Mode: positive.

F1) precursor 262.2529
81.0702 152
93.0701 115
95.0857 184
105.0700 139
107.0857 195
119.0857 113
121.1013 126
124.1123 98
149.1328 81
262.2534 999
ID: Composition C18H32N+; not identified further. Estimated probability 1.00. Retention 8.8 min.
Annotated peaks: 81.0702: C6H9+ | 93.0701: C7H9+ | 95.0857: C7H11+ | 105.0700: C8H9+ | 107.0857: C8H11+ | 119.0857: C9H11+ | 121.1013: C9H13+ | 124.1123: C8H14N+ | 149.1328: C11H17+ | 262.2534: C18H32N+ precursor

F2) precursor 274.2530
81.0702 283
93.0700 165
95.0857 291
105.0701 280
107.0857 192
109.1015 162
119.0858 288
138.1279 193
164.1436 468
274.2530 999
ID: Composition C19H32N+; not identified further. Estimated probability 0.98. Retention 8.8 min.
Annotated peaks: 81.0702: C6H9+ | 93.0700: C7H9+ | 95.0857: C7H11+ | 105.0701: C8H9+ | 107.0857: C8H11+ | 109.1015: C8H13+ | 119.0858: C9H11+ | 138.1279: C9H16N+ | 164.1436: C11H18N+ | 274.2530: C19H32N+ precursor

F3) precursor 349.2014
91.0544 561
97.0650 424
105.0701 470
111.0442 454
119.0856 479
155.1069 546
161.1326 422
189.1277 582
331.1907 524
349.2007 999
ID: Composition C20H29O5+; not identified further. Estimated probability 1.00. Retention 8.7 min.
Annotated peaks: 91.0544: C7H7+ | 97.0650: C6H9O+ | 105.0701: C8H9+ | 111.0442: C6H7O2+ | 119.0856: C9H11+ | 155.1069: C9H15O2+ | 161.1326: C12H17+ | 189.1277: C13H17O+ | 331.1907: C20H27O4+ (H2O lost) | 349.2007: C20H29O5+ precursor

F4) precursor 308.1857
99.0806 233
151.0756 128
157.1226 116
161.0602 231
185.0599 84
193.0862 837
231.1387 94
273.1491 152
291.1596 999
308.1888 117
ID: C17H26NO4+; most likely C17H22O4 as [M+NH4]+. No structure assigned. Estimated probability 0.98. Retention 8.8 min.
Annotated peaks: 99.0806: C6H11O+ | 151.0756: C9H11O2+ | 157.1226: C9H17O2+ | 161.0602: C10H9O2+ | 193.0862: C11H13O3+ | 231.1387: C15H19O2+ (C2H7NO2 lost) | 273.1491: C17H21O3+ (H2O + NH3 lost) | 291.1596: C17H23O4+ (NH3 lost) | 308.1888: C17H26NO4+ precursor

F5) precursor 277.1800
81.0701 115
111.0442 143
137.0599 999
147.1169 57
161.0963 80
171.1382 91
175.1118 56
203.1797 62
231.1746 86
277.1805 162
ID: Composition C17H25O3+; not identified further. Estimated probability 1.00. Retention 8.7 min.
Annotated peaks: 81.0701: C6H9+ | 111.0442: C6H7O2+ | 137.0599: C8H9O2+ | 147.1169: C11H15+ | 161.0963: C11H13O+ | 171.1382: C10H19O2+ | 175.1118: C12H15O+ | 203.1797: C15H23+ (C2H2O3 lost) | 231.1746: C16H23O+ (CH2O2 lost) | 277.1805: C17H25O3+ precursor

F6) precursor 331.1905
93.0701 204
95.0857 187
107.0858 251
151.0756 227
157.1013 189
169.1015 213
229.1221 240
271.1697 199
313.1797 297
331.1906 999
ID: Composition C20H27O4+; not identified further. Estimated probability 1.00. Retention 8.9 min.
Annotated peaks: 93.0701: C7H9+ | 95.0857: C7H11+ | 107.0858: C8H11+ | 151.0756: C9H11O2+ | 157.1013: C12H13+ | 169.1015: C13H13+ | 229.1221: C15H17O2+ | 271.1697: C18H23O2+ (C2H4O2 lost) | 313.1797: C20H25O3+ (H2O lost) | 331.1906: C20H27O4+ precursor

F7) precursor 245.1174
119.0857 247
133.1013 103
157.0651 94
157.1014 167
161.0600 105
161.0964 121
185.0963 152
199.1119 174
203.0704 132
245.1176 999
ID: Composition C15H17O3+; not identified further. Estimated probability 1.00. Retention 8.8 min.
Annotated peaks: 119.0857: C9H11+ | 133.1013: C10H13+ | 157.0651: C11H9O+ (C4H8O2 lost) | 157.1014: C12H13+ (C3H4O3 lost) | 161.0600: C10H9O2+ (C5H8O lost) | 161.0964: C11H13O+ (C4H4O2 lost) | 185.0963: C13H13O+ (C2H4O2 lost) | 199.1119: C14H15O+ (CH2O2 lost) | 203.0704: C12H11O3+ (C3H6 lost) | 245.1176: C15H17O3+ precursor

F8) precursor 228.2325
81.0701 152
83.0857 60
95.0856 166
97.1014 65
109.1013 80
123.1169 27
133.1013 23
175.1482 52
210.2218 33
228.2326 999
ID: C14H30NO+; most likely C14H29NO as [M+H]+. No structure assigned. Estimated probability 0.82. Retention 8.7 min.
Annotated peaks: 81.0701: C6H9+ | 83.0857: C6H11+ | 95.0856: C7H11+ | 97.1014: C7H13+ | 109.1013: C8H13+ | 123.1169: C9H15+ | 210.2218: C14H28N+ (H2O lost) | 228.2326: C14H30NO+ precursor

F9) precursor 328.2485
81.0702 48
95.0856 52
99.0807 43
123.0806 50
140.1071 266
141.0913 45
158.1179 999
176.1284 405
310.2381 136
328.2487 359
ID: C18H33NO4, [M+H]+: CC1CCCCCCCC(=O)NC(CC(C)C)C(O)CC(=O)O1 or an isomer (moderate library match). Retention 8.8 min.
Annotated peaks: 123.0806: C8H11O+ | 140.1071: C8H14NO+ | 158.1179: C8H16NO2+ | 176.1284: C8H18NO3+ | 310.2381: C18H32NO3+ (H2O lost) | 328.2487: C18H34NO4+ precursor

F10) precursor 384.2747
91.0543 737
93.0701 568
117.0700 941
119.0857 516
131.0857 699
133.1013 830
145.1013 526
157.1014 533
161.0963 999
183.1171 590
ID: Composition C21H38NO5+; not identified further. Estimated probability 0.99. Retention 8.8 min.
Annotated peaks: 91.0543: C7H7+ | 93.0701: C7H9+ | 117.0700: C9H9+ | 119.0857: C9H11+ | 131.0857: C10H11+ | 133.1013: C10H13+ | 145.1013: C11H13+ | 157.1014: C12H13+ | 161.0963: C11H13O+ | 183.1171: C14H15+

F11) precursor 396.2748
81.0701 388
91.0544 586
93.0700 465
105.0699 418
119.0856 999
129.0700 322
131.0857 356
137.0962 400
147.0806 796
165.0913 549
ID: Composition C22H38NO5+; not identified further. Estimated probability 1.00. Retention 8.7 min.
Annotated peaks: 81.0701: C6H9+ | 91.0544: C7H7+ | 93.0700: C7H9+ | 105.0699: C8H9+ | 119.0856: C9H11+ | 129.0700: C10H9+ | 131.0857: C10H11+ | 137.0962: C9H13O+ | 147.0806: C10H11O+ | 165.0913: C10H13O2+

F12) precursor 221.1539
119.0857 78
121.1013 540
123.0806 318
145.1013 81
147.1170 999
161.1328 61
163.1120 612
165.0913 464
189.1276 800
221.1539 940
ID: Composition C14H21O2+; not identified further. Estimated probability 1.00. Retention 8.8 min.
Annotated peaks: 119.0857: C9H11+ | 121.1013: C9H13+ | 123.0806: C8H11O+ (C6H10O lost) | 145.1013: C11H13+ (C3H8O2 lost) | 147.1170: C11H15+ (C3H6O2 lost) | 161.1328: C12H17+ (C2H4O2 lost) | 163.1120: C11H15O+ (C3H6O lost) | 165.0913: C10H13O2+ (C4H8 lost) | 189.1276: C13H17O+ (CH4O lost) | 221.1539: C14H21O2+ precursor

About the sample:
Source given for the study: Ocean Environmental Samples
MS platform: Q Exactive
Method: Q Exactive
Data set: 220420 EcoHABMBARI0421 EnvMetabOrbi
Accession: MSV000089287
